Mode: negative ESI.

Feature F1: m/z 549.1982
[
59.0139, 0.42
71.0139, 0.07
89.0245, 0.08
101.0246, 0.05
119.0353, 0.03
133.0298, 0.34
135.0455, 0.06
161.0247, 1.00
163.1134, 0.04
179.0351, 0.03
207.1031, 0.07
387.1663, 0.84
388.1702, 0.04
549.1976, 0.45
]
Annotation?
Ion formula C27H33O12-; adduct and structure open. Class: Fatty Acyls. Energy setting: 27.5.
Fragment ions: m/z 59.0139 C2H3O2-; m/z 71.0139 C3H3O2-; m/z 89.0245 C3H5O3-; m/z 101.0246 C4H5O3-; m/z 133.0298 C8H5O2-; m/z 135.0455 C8H7O2-; m/z 161.0247 C9H5O3-; m/z 207.1031 C12H15O3-; m/z 387.1663 C18H27O9-; m/z 549.1976 precursor

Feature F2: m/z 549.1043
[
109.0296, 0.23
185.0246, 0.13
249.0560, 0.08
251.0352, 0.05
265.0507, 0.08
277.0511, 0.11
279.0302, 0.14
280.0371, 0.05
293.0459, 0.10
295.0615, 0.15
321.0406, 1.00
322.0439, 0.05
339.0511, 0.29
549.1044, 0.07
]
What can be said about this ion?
Ion C28H21O12-, likely [M-H]- of C28H22O12; structure open. Energy setting: 27.5.
Fragment ions: m/z 109.0296 C6H5O2-; m/z 249.0560 C16H9O3-; m/z 265.0507 C16H9O4-; m/z 277.0511 C17H9O4-; m/z 293.0459 C17H9O5-; m/z 295.0615 C17H11O5-; m/z 339.0511 C18H11O7-; m/z 549.1044 precursor

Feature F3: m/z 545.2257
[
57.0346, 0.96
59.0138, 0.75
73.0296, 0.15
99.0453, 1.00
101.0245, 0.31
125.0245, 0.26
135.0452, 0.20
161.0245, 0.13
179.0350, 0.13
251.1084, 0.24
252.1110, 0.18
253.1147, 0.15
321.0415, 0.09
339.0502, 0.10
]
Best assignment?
Ion C25H37O13-, likely [M-H]- of C25H38O13; structure open. Energy setting: 27.5.
Fragment ions: m/z 57.0346 C3H5O-; m/z 59.0138 C2H3O2-; m/z 73.0296 C3H5O2-; m/z 99.0453 C5H7O2-; m/z 101.0245 C4H5O3-; m/z 125.0245 C6H5O3-; m/z 135.0452 C8H7O2-; m/z 161.0245 C9H5O3-; m/z 179.0350 C9H7O4-; m/z 251.1084 C17H15O2-

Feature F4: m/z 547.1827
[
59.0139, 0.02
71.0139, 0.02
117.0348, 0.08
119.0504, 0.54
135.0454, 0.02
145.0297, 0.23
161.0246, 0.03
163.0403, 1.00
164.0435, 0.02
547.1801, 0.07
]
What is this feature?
Ion C27H31O12-, likely [M-H]- of C27H32O12; structure open. Energy setting: 27.5.
Fragment ions: m/z 117.0348 C8H5O-; m/z 119.0504 C8H7O-; m/z 145.0297 C9H5O2-; m/z 163.0403 C9H7O3-; m/z 547.1801 precursor

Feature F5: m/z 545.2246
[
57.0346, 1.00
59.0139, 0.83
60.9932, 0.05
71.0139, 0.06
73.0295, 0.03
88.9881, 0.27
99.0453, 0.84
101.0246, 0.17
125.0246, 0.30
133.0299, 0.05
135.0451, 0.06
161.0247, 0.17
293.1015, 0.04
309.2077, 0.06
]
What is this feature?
Ion C25H37O13-, likely [M-H]- of C25H38O13; structure open. Energy setting: 27.5.
Fragment ions: m/z 57.0346 C3H5O-; m/z 59.0139 C2H3O2-; m/z 60.9932 CHO3-; m/z 71.0139 C3H3O2-; m/z 88.9881 C2HO4-; m/z 99.0453 C5H7O2-; m/z 101.0246 C4H5O3-; m/z 125.0246 C6H5O3-; m/z 133.0299 C8H5O2-; m/z 135.0451 C8H7O2-; m/z 161.0247 C9H5O3-; m/z 309.2077 C18H29O4-

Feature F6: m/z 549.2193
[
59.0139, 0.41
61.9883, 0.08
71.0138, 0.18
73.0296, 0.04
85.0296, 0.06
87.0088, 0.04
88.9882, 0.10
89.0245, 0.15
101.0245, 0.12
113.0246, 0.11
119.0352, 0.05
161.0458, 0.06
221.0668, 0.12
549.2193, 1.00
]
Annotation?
Ion formula C24H37O14-; adduct and structure open. Energy setting: 27.5.
Fragment ions: m/z 59.0139 C2H3O2-; m/z 71.0138 C3H3O2-; m/z 73.0296 C3H5O2-; m/z 85.0296 C4H5O2-; m/z 87.0088 C3H3O3-; m/z 88.9882 C2HO4-; m/z 89.0245 C3H5O3-; m/z 101.0245 C4H5O3-; m/z 113.0246 C5H5O3-; m/z 119.0352 C4H7O4-; m/z 161.0458 C6H9O5-; m/z 221.0668 C8H13O7-; m/z 549.2193 precursor

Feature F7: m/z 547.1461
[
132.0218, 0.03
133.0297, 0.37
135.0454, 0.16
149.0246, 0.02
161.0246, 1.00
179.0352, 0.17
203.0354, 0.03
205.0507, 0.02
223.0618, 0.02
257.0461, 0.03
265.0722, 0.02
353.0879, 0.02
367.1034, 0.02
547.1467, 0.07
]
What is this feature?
Ion C26H27O13-, likely [M-H]- of C26H28O13; structure open. Energy setting: 27.5.
Possible structures for C26H28O13 [M-H]- (probability): 7% COc1cc(C=CC(=O)OC2C(OC(=O)C=Cc3ccc(O)c(O)c3)OC(CO)C(O)C2O)cc(OC)c1O (in silico); 3% COc1cc(C=CC(=O)OC2OC(CO)C(O)C(O)C2OC(=O)C=Cc2ccc(O)c(O)c2)cc(OC)c1O (in silico); 90% something else
Fragment ions: m/z 133.0297 C8H5O2-; m/z 135.0454 C8H7O2-; m/z 161.0246 C9H5O3-; m/z 179.0352 C9H7O4-; m/z 547.1467 precursor

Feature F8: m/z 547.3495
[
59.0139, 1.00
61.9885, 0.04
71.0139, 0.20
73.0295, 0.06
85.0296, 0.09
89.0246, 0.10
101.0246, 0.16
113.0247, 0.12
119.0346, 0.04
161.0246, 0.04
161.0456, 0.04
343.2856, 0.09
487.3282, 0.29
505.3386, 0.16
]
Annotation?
Ion formula C28H51O10-; adduct and structure open. Energy setting: 27.5.
Fragment ions: m/z 59.0139 C2H3O2-; m/z 71.0139 C3H3O2-; m/z 73.0295 C3H5O2-; m/z 85.0296 C4H5O2-; m/z 89.0246 C3H5O3-; m/z 101.0246 C4H5O3-; m/z 113.0247 C5H5O3-; m/z 119.0346 C4H7O4-; m/z 161.0456 C6H9O5-; m/z 343.2856 C20H39O4-; m/z 487.3282 C26H47O8-; m/z 505.3386 C26H49O9-

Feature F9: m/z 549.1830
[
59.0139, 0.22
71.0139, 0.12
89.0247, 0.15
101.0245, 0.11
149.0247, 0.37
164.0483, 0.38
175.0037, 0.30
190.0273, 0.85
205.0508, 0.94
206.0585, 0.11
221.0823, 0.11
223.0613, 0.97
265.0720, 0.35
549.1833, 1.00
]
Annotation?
Ion formula C23H33O15-; adduct and structure open. Class: Fatty Acyls. Energy setting: 27.5.
Fragment ions: m/z 59.0139 C2H3O2-; m/z 71.0139 C3H3O2-; m/z 89.0247 C3H5O3-; m/z 101.0245 C4H5O3-; m/z 149.0247 C8H5O3-; m/z 164.0483 C9H8O3-•; m/z 190.0273 C10H6O4-•; m/z 205.0508 C11H9O4-; m/z 206.0585 C11H10O4-•; m/z 221.0823 C12H13O4-; m/z 223.0613 C11H11O5-; m/z 265.0720 C13H13O6-; m/z 549.1833 precursor

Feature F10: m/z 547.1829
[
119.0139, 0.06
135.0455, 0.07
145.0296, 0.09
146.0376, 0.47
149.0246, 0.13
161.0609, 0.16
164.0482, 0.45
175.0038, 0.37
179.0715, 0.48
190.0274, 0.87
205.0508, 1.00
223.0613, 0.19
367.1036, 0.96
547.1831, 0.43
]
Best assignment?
Ion formula C27H31O12-; adduct and structure open. Energy setting: 27.5.
Fragment ions: m/z 135.0455 C8H7O2-; m/z 145.0296 C9H5O2-; m/z 146.0376 C9H6O2-•; m/z 149.0246 C8H5O3-; m/z 161.0609 C10H9O2-; m/z 164.0482 C9H8O3-•; m/z 179.0715 C10H11O3-; m/z 190.0274 C10H6O4-•; m/z 205.0508 C11H9O4-; m/z 223.0613 C11H11O5-; m/z 367.1036 C17H19O9-; m/z 547.1831 precursor

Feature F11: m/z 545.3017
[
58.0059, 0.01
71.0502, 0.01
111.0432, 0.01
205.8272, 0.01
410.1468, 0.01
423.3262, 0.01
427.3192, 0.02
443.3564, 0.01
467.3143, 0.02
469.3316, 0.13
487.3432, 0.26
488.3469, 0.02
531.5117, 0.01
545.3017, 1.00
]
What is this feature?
Unknown. Energy setting: 27.5.

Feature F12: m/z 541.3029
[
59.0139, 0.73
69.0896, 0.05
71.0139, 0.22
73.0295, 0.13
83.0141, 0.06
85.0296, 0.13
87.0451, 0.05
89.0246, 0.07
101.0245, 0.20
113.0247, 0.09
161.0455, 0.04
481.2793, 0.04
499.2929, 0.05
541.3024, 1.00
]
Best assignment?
Ion C28H45O10-, likely [M-H]- of C28H46O10; structure open. Energy setting: 27.5.
Fragment ions: m/z 59.0139 C2H3O2-; m/z 71.0139 C3H3O2-; m/z 73.0295 C3H5O2-; m/z 83.0141 C4H3O2-; m/z 85.0296 C4H5O2-; m/z 87.0451 C4H7O2-; m/z 89.0246 C3H5O3-; m/z 101.0245 C4H5O3-; m/z 113.0247 C5H5O3-; m/z 161.0455 C6H9O5-; m/z 499.2929 C26H43O9-; m/z 541.3024 precursor

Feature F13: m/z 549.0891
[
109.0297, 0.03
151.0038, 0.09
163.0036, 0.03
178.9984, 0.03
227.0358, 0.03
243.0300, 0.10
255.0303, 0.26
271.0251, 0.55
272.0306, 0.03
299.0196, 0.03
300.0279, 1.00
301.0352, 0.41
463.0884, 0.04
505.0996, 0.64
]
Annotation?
Ion C24H21O15-, likely [M-H]- of C24H22O15; structure open. Class: Flavonoids. Energy setting: 27.5.
Possible structures for C24H22O15 [M-H]- (probability): 30% Quercetin 3-O-malonylglucoside, O=C(O)CC(=O)OCC1OC(Oc2c(-c3ccc(O)c(O)c3)oc3cc(O)cc(O)c3c2=O)C(O)C(O)C1O; 8% O=C(O)CC(=O)OC1C(Oc2c(-c3ccc(O)c(O)c3)oc3cc(O)cc(O)c3c2=O)OC(CO)C(O)C1O; 6% O=C(O)CC(=O)OC1C(O)C(CO)OC(Oc2c(-c3ccc(O)c(O)c3)oc3cc(O)cc(O)c3c2=O)C1O; 56% something else
Fragment ions: m/z 243.0300 C13H7O5-; m/z 300.0279 C15H8O7-•; m/z 301.0352 C15H9O7-; m/z 505.0996 C23H21O13-

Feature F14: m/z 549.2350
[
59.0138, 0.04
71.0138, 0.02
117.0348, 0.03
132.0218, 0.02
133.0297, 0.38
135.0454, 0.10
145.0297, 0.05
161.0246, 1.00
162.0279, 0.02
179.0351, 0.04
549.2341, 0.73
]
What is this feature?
Ion C28H37O11-, likely [M-H]- of C28H38O11; structure open. Energy setting: 27.5.
Possible structures for C28H38O11 [M-H]- (probability): 10% CC(C=CC1(O)C(C)CC(=O)CC1(C)C)OC1OC(COC(=O)C=Cc2ccc(O)c(O)c2)C(O)C(O)C1O; 90% something else
Fragment ions: m/z 133.0297 C8H5O2-; m/z 135.0454 C8H7O2-; m/z 145.0297 C9H5O2-; m/z 161.0246 C9H5O3-; m/z 179.0351 C9H7O4-; m/z 549.2341 precursor

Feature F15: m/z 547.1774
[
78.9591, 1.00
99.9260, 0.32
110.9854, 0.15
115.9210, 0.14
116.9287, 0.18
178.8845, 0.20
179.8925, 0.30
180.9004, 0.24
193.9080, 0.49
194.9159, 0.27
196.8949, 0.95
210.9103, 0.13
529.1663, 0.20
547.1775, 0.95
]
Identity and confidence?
Not annotated. Energy setting: 27.5.

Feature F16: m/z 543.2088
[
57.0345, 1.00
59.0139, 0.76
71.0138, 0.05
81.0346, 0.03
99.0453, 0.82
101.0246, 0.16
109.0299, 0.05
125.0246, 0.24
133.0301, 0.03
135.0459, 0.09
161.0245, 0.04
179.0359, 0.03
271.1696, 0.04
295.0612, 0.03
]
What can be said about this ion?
Ion C25H35O13-, likely [M-H]- of C25H36O13; structure open. Energy setting: 27.5.
Fragment ions: m/z 57.0345 C3H5O-; m/z 59.0139 C2H3O2-; m/z 71.0138 C3H3O2-; m/z 99.0453 C5H7O2-; m/z 101.0246 C4H5O3-; m/z 109.0299 C6H5O2-; m/z 125.0246 C6H5O3-; m/z 135.0459 C8H7O2-

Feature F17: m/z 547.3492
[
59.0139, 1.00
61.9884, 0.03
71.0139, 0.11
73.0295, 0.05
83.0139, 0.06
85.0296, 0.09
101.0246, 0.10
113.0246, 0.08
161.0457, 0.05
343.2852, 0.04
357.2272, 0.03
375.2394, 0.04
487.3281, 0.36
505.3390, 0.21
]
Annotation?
Ion formula C28H51O10-; adduct and structure open. Energy setting: 27.5.
Fragment ions: m/z 59.0139 C2H3O2-; m/z 71.0139 C3H3O2-; m/z 73.0295 C3H5O2-; m/z 83.0139 C4H3O2-; m/z 85.0296 C4H5O2-; m/z 101.0246 C4H5O3-; m/z 113.0246 C5H5O3-; m/z 161.0457 C6H9O5-; m/z 343.2852 C20H39O4-; m/z 375.2394 C19H35O7-; m/z 487.3281 C26H47O8-; m/z 505.3390 C26H49O9-

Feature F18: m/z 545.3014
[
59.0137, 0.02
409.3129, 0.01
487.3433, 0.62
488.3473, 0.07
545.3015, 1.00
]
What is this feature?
Unassigned. Energy setting: 27.5.

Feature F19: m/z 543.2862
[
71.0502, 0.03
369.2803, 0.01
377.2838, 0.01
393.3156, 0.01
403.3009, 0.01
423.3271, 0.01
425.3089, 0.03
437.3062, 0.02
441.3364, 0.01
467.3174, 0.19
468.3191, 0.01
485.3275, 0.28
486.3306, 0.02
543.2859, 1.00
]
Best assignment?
Unassigned. Energy setting: 27.5.

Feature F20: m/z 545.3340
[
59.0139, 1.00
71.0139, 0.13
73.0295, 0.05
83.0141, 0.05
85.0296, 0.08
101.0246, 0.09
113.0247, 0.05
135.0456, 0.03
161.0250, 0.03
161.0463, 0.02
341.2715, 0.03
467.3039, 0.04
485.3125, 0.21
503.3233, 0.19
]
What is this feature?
Ion formula C28H49O10-; adduct and structure open. Energy setting: 27.5.
Fragment ions: m/z 59.0139 C2H3O2-; m/z 71.0139 C3H3O2-; m/z 73.0295 C3H5O2-; m/z 83.0141 C4H3O2-; m/z 85.0296 C4H5O2-; m/z 101.0246 C4H5O3-; m/z 113.0247 C5H5O3-; m/z 485.3125 C26H45O8-; m/z 503.3233 C26H47O9-
